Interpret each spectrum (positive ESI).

{"Spectrum": "S1", "SelectedIonMz": 160.0761, "Z": "1+", "data": [[160.0756, 100, "C10H10NO+ (precursor)"], [118.0651, 14, "C8H8N+ (loss of C2H2O)"], [77.0387, 13, "C6H5+ (loss of C4H5NO)"], [130.0620, 9], [144.0443, 4, "C9H6NO+ (loss of CH4)"]]}
Assignment: C10H10NO+; most likely C10H9NO as [M+H]+. No structure assigned. It comes off at 2.4 min.
Possible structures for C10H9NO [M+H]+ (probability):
- Hydroxymethylquinoline, Cc1cc(O)c2ccccc2n1, p=0.27
- none of these, p=0.73

{"Spectrum": "S2", "SelectedIonMz": 166.0863, "Z": "1+", "data": [[103.0539, 100, "C8H7+ (loss of CH5NO2)"], [120.0808, 54, "C8H10N+ phenylalanine immonium"], [77.0372, 33], [91.0537, 17, "C7H7+ benzyl/tropylium"], [84.9597, 12], [119.0731, 12], [129.0455, 4], [121.0827, 4], [79.0528, 3]]}
Assignment: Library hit: Phenylalanine; C9H11NO2; [M+H]+; NC(Cc1ccccc1)C(=O)O. Class: Organic acids and derivatives > Carboxylic acids and derivatives. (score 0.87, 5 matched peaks). It comes off at 0.5 min.

{"Spectrum": "S3", "SelectedIonMz": 176.0707, "Z": "1+", "data": [[159.0672, 100, "C10H9NO+•"], [130.0646, 26, "C9H8N+ (loss of CH2O2)"], [176.0698, 17, "C10H10NO2+ (precursor)"], [120.0438, 12, "C7H6NO+ (loss of C3H4O)"], [134.0603, 8, "C8H8NO+ (loss of C2H2O)"], [116.0506, 8], [103.0544, 4, "C8H7+ (loss of C2H3NO2)"], [144.0444, 4, "C9H6NO+ (loss of CH4O)"], [106.0613, 3], [79.0532, 3]]}
Assignment: C10H10NO2+; most likely C10H9NO2 as [M+H]+. No structure assigned. Class: Quinolines and derivatives. It comes off at 2.7 min.
Possible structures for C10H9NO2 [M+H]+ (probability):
- 1-hydroxy-2-methylquinolin-4-one, Cc1cc(=O)c2ccccc2n1O, p=0.46
- none of these, p=0.54

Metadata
Organism or sample type: Pseudomonas aeruginosa
Acquired on: impact HD
Time: 48 h
Medium: dialyzed bovine submaxillary mucin SCFM2 artificial sputum medium
Strain: PA14
Extract: ethyl acetate:methanol 1:1
Origin: laboratory strain
Study: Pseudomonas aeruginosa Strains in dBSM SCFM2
Keywords: strains, artificial sputum medium, workflow example
MassIVE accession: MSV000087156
